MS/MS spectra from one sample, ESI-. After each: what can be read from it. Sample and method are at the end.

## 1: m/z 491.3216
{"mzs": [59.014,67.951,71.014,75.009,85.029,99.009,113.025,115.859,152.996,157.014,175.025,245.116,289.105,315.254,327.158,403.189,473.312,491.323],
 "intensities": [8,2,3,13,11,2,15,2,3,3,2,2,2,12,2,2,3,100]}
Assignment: Ion C25H47O9-, likely [M-H]- of C25H48O9; structure open.
Possible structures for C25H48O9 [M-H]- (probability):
Kribelloside D, CC(C)CCCCCCCCCCCCCOCC(O)COC1OC(C(=O)O)C(O)C(O)C1O, p=0.12
not listed, p=0.88
Annotated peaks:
491.323: C25H47O9- (precursor)
473.312: C25H45O8- (H2O lost)
315.254: C18H35O4-
175.025: C6H7O6-
157.014: C6H5O5-
113.025: C5H5O3-
99.009: C4H3O3-
85.029: C4H5O2-
75.009: C2H3O3-
71.014: C3H3O2-
59.014: C2H3O2-

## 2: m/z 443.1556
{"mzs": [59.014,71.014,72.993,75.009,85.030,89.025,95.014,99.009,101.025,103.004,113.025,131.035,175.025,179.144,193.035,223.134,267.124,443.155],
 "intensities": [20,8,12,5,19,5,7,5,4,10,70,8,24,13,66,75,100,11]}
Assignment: Composition C20H27O11-; not identified further.
Annotated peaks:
443.155: C20H27O11- (precursor)
267.124: C14H19O5-
223.134: C13H19O3-
193.035: C6H9O7-
179.144: C12H19O-
175.025: C6H7O6-
131.035: C5H7O4-
113.025: C5H5O3-
103.004: C3H3O4-
101.025: C4H5O3-
99.009: C4H3O3-
95.014: C5H3O2-
89.025: C3H5O3-
85.030: C4H5O2-
75.009: C2H3O3-
72.993: C2HO3-
71.014: C3H3O2-
59.014: C2H3O2-

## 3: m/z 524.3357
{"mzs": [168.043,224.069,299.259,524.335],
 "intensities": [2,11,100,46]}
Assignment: Composition C25H51NO8P-; not identified further.
Annotated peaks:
524.335: C25H51NO8P- (precursor)
299.259: C18H35O3-
224.069: C7H15NO5P-

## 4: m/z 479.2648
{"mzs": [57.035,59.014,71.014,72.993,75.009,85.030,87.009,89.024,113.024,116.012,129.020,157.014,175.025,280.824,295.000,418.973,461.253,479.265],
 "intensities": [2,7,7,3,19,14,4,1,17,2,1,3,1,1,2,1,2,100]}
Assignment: Ion C26H39O8-, likely [M-H]- of C26H40O8; structure open.
Annotated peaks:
479.265: C26H39O8- (precursor)
175.025: C6H7O6-
157.014: C6H5O5-
129.020: C5H5O4-
113.024: C5H5O3-
89.024: C3H5O3-
87.009: C3H3O3-
85.030: C4H5O2-
75.009: C2H3O3-
72.993: C2HO3-
71.014: C3H3O2-
59.014: C2H3O2-
57.035: C3H5O-

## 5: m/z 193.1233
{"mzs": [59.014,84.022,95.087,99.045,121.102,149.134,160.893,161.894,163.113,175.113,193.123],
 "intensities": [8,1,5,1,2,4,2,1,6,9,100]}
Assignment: Composition C12H17O2-; not identified further. Likely class: Fatty Acyls.
Annotated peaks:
193.123: C12H17O2- (precursor)
175.113: C12H15O- (H2O lost)
163.113: C11H15O- (CH2O lost)
149.134: C11H17- (CO2 lost)
121.102: C9H13- (C3H4O2 lost)
99.045: C5H7O2- (C7H10 lost)
95.087: C7H11- (C5H6O2 lost)
59.014: C2H3O2-

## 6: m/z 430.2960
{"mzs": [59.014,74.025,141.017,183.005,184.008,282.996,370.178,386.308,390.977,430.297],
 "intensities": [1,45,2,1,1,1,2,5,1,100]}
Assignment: Ion C26H40NO4-, likely [M-H]- of C26H41NO4; structure open.
Possible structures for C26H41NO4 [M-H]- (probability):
CC(CCC(=O)NCC(=O)O)C1CCC2C3CC=C4CC(O)CCC4(C)C3CCC12C, p=0.28
CC(CCC(=O)NCC(=O)O)C1CCC2C3CCC4CC(=O)CCC4(C)C3CCC12C (in silico), p=0.12
not listed, p=0.60
Annotated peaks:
430.297: C26H40NO4- (precursor)
386.308: C25H40NO2- (CO2 lost)
74.025: C2H4NO2-

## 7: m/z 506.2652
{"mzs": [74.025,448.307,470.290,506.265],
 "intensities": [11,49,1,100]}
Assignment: Composition C26H42ClNNaO5-; not identified further. Another ion of the same compound would help confirm this.
Annotated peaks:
506.265: C26H42ClNNaO5- (precursor)
448.307: C26H42NO5- (ClNa lost)
74.025: C2H4NO2-

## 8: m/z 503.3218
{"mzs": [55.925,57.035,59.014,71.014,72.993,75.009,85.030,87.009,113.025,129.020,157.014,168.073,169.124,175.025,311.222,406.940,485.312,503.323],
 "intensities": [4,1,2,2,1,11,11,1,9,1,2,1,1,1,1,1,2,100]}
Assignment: Ion formula probably C26H47O9-.
Annotated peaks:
503.323: C26H47O9- (precursor)
485.312: C26H45O8- (H2O lost)
175.025: C6H7O6-
169.124: C10H17O2-
157.014: C6H5O5-
129.020: C5H5O4-
113.025: C5H5O3-
87.009: C3H3O3-
85.030: C4H5O2-
75.009: C2H3O3-
72.993: C2HO3-
71.014: C3H3O2-
59.014: C2H3O2-
57.035: C3H5O-

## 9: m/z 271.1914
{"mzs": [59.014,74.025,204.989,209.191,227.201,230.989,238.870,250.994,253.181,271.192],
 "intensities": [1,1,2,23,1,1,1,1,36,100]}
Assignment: Ion C15H27O4-, likely [M-H]- of C15H28O4; structure open. Likely class: Fatty Acyls.
Possible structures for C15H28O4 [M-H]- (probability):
Pentadecanedioic acid, O=C(O)CCCCCCCCCCCCCC(=O)O, p=0.46
2,6,10-trimethyldodecanedioic acid, CC(CCCC(C)CC(=O)O)CCCC(C)C(=O)O, p=0.04
not listed, p=0.50
Annotated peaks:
271.192: C15H27O4- (precursor)
253.181: C15H25O3- (H2O lost)
209.191: C14H25O- (CH2O3 lost)

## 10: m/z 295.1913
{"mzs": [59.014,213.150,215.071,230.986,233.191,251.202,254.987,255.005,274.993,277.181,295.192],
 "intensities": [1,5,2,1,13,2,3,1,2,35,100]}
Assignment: Ion C17H27O4-, likely [M-H]- of C17H28O4; structure open.
Annotated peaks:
295.192: C17H27O4- (precursor)
277.181: C17H25O3- (H2O lost)
251.202: C16H27O2- (CO2 lost)
233.191: C16H25O- (CH2O3 lost)
213.150: C12H21O3- (C5H6O lost)

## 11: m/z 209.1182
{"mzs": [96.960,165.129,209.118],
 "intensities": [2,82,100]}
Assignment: Ion C12H17O3-, likely [M-H]- of C12H18O3; structure open.
Possible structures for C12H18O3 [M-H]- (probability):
4-hydroxy-6-heptylpyran-2-one, CCCCCCCc1cc(O)cc(=O)o1, p=0.12
3-[(E)-oct-1-enyl]oxolane-2,5-dione, CCCCCCC=CC1CC(=O)OC1=O, p=0.05
not listed, p=0.83
Annotated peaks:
209.118: C12H17O3- (precursor)
165.129: C11H17O- (CO2 lost)

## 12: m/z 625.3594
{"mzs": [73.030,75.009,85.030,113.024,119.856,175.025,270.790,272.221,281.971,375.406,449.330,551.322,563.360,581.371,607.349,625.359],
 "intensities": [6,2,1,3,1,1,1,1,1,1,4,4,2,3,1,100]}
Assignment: Composition C33H53O11-; not identified further. Likely class: Steroids and steroid derivatives.
Annotated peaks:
625.359: C33H53O11- (precursor)
607.349: C33H51O10- (H2O lost)
581.371: C32H53O9- (CO2 lost)
563.360: C32H51O8- (CH2O3 lost)
551.322: C30H47O9- (C3H6O2 lost)
175.025: C6H7O6-
113.024: C5H5O3-
85.030: C4H5O2-
75.009: C2H3O3-
73.030: C3H5O2-

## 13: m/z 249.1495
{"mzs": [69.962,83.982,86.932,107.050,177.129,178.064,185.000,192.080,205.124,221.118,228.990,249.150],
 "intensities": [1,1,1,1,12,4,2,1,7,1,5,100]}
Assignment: Composition C15H21O3-; not identified further.
Annotated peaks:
249.150: C15H21O3- (precursor)
221.118: C13H17O3- (C2H4 lost)
205.124: C13H17O2- (C2H4O lost)
178.064: C10H10O3-•
177.129: C12H17O- (C3H4O2 lost)
107.050: C7H7O-

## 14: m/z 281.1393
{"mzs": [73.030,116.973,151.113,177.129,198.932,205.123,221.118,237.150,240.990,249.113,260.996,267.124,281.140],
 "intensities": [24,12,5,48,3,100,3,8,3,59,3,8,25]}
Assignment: Composition C15H21O5-; not identified further.
Annotated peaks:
281.140: C15H21O5- (precursor)
267.124: C14H19O5- (CH2 lost)
249.113: C14H17O4- (CH4O lost)
237.150: C14H21O3- (CO2 lost)
205.123: C13H17O2- (C2H4O3 lost)
177.129: C12H17O-
151.113: C10H15O-
73.030: C3H5O2-

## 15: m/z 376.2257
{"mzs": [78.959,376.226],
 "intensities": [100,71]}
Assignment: Ion C18H35NO5P-, likely [M-H]- of C18H36NO5P; structure open. Likely class: Organic phosphoric acids and derivatives.
Annotated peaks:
376.226: C18H35NO5P- (precursor)
78.959: O3P-

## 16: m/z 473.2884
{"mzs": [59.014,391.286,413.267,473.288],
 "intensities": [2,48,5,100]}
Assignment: Composition C26H42NaO6-; not identified further. Another ion of the same compound would help confirm this.
Annotated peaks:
473.288: C26H42NaO6- (precursor)
413.267: C24H38NaO4- (C2H4O2 lost)
391.286: C24H39O4- (C2H3NaO2 lost)

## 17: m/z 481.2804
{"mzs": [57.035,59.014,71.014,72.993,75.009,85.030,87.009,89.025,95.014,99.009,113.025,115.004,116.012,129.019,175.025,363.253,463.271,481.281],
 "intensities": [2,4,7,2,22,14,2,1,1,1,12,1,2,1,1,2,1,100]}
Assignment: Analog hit: Androsterone glucuronide | CC12CCC3C(CCC4CC(OC5OC(C(=O)O)C(O)C(O)C5O)CCC43C)C1CCC2=O | [M-H]- | delta +16.0313 | +CH4. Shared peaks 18, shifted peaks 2. So [M-H]- of C26H42O8.
Annotated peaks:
481.281: C26H41O8- (precursor)
463.271: C26H39O7- (H2O lost)
363.253: C22H35O4-
175.025: C6H7O6-
129.019: C5H5O4-
115.004: C4H3O4-
113.025: C5H5O3-
99.009: C4H3O3-
95.014: C5H3O2-
89.025: C3H5O3-
87.009: C3H3O3-
85.030: C4H5O2-
75.009: C2H3O3-
72.993: C2HO3-
71.014: C3H3O2-
59.014: C2H3O2-
57.035: C3H5O-

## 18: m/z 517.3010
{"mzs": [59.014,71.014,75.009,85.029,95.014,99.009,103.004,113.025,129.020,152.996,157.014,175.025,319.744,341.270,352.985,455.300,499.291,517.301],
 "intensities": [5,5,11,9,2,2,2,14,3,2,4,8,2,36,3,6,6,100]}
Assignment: Ion formula probably C26H45O10-.
Annotated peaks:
517.301: C26H45O10- (precursor)
499.291: C26H43O9- (H2O lost)
455.300: C25H43O7- (CH2O3 lost)
341.270: C20H37O4-
175.025: C6H7O6-
157.014: C6H5O5-
129.020: C5H5O4-
113.025: C5H5O3-
103.004: C3H3O4-
99.009: C4H3O3-
95.014: C5H3O2-
85.029: C4H5O2-
75.009: C2H3O3-
71.014: C3H3O2-
59.014: C2H3O2-

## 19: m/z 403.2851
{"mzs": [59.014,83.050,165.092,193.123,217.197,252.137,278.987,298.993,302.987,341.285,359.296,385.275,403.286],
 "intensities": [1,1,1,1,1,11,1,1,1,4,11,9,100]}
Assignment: Composition C25H39O4-; not identified further. Likely class: Fatty Acyls.
Annotated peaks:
403.286: C25H39O4- (precursor)
385.275: C25H37O3- (H2O lost)
359.296: C24H39O2- (CO2 lost)
341.285: C24H37O- (CH2O3 lost)
252.137: C14H20O4-•
217.197: C16H25-
193.123: C12H17O2-
165.092: C10H13O2-
83.050: C5H7O-
59.014: C2H3O2-

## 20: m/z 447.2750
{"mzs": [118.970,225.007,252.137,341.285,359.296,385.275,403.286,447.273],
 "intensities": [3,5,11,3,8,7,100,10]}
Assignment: Ion C26H39O6-, likely [M-H]- of C26H40O6; structure open.
Possible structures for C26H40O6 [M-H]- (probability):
Lowdenic acid, CCCCCCCCCCC(C)CCCC1(C)C=CC(=C2C(=O)OC(CC(=O)O)C2=O)O1, p=0.24
CC(CCC(=O)O)C1CCC2C3C(O)CC4CC5(CCC4(C)C3CC(=O)C12C)OCCO5, p=0.05
not listed, p=0.71
Annotated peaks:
447.273: C26H39O6- (precursor)
403.286: C25H39O4- (CO2 lost)
385.275: C25H37O3- (CH2O3 lost)
359.296: C24H39O2- (C2O4 lost)
252.137: C14H20O4-•

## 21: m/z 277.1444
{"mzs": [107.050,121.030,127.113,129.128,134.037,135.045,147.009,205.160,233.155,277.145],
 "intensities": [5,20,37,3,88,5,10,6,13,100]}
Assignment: Composition C16H21O4-; not identified further. Likely class: Benzene and substituted derivatives.
Annotated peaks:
277.145: C16H21O4- (precursor)
233.155: C15H21O2- (CO2 lost)
205.160: C14H21O- (C2O3 lost)
135.045: C8H7O2-
134.037: C8H6O2-•
127.113: C8H15O-
121.030: C7H5O2-
107.050: C7H7O-

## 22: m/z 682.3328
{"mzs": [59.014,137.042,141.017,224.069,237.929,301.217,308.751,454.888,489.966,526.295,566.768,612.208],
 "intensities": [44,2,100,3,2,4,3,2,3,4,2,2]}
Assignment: No annotation.

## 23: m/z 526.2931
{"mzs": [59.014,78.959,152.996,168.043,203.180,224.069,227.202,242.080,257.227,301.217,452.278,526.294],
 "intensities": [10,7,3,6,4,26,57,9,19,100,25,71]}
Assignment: Composition C27H45NO7P-; not identified further. Likely class: Glycerophospholipids.
Annotated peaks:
526.294: C27H45NO7P- (precursor)
301.217: C20H29O2-
257.227: C19H29-
242.080: C7H17NO6P-
227.202: C14H27O2-
224.069: C7H15NO5P-
203.180: C15H23-
168.043: C4H11NO4P-
78.959: O3P-
59.014: C2H3O2-

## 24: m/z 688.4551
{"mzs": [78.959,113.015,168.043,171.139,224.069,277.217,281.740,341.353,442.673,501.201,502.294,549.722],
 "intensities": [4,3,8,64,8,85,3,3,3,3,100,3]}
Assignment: Ion formula probably C36H67NO9P-.
Annotated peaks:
502.294: C25H45NO7P-
277.217: C18H29O2-
224.069: C7H15NO5P-
171.139: C10H19O2-
168.043: C4H11NO4P-
78.959: O3P-

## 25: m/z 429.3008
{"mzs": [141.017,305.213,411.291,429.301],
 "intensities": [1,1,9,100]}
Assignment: Ion C27H41O4-, likely [M-H]- of C27H42O4; structure open.
Possible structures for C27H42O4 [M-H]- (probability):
CC(CCCC(C)C1CCC2C3C(O)CC4=CC(=O)CCC4(C)C3CCC12C)C(=O)O, p=0.42
not listed, p=0.58
Annotated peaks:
429.301: C27H41O4- (precursor)
411.291: C27H39O3- (H2O lost)
305.213: C19H29O3-

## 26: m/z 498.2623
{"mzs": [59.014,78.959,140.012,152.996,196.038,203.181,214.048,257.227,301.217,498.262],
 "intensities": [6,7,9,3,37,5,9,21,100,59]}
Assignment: LPE 20:5, C25H42NO7P, [M-H]-; lysophosphatidylethanolamine by its class-specific fragments.
Annotated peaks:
498.262: C25H41NO7P- (precursor)
301.217: C20H29O2-
257.227: C19H29-
214.048: C5H13NO6P-
203.181: C15H23-
196.038: C5H11NO5P-
140.012: C2H7NO4P-
78.959: O3P-
59.014: C2H3O2-

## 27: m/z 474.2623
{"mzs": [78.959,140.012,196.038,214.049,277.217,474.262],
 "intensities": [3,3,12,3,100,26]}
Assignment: Lipid: LPE 18:3 (C23H42NO7P, [M-H]-).
Annotated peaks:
474.262: C23H41NO7P- (precursor)
277.217: C18H29O2-
196.038: C5H11NO5P-

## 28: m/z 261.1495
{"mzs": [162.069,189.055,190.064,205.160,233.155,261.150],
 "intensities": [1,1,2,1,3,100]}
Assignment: Ion C16H21O3-, likely [M-H]- of C16H22O3; structure open.
Possible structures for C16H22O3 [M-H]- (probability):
CC(C)(C)CC(C)(C)c1cc(C=O)c(O)c(C=O)c1, p=0.28
not listed, p=0.72
Annotated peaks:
261.150: C16H21O3- (precursor)
233.155: C15H21O2- (CO lost)
205.160: C14H21O- (C2O2 lost)
190.064: C11H10O3-•
189.055: C11H9O3- (C5H12 lost)
162.069: C10H10O2-•

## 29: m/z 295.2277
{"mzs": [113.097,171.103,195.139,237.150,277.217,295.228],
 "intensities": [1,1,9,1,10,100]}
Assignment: Composition C18H31O3-; not identified further. Likely class: Fatty Acyls.
Annotated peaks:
295.228: C18H31O3- (precursor)
277.217: C18H29O2- (H2O lost)
237.150: C14H21O3- (C4H10 lost)
195.139: C12H19O2-
171.103: C9H15O3-
113.097: C7H13O-
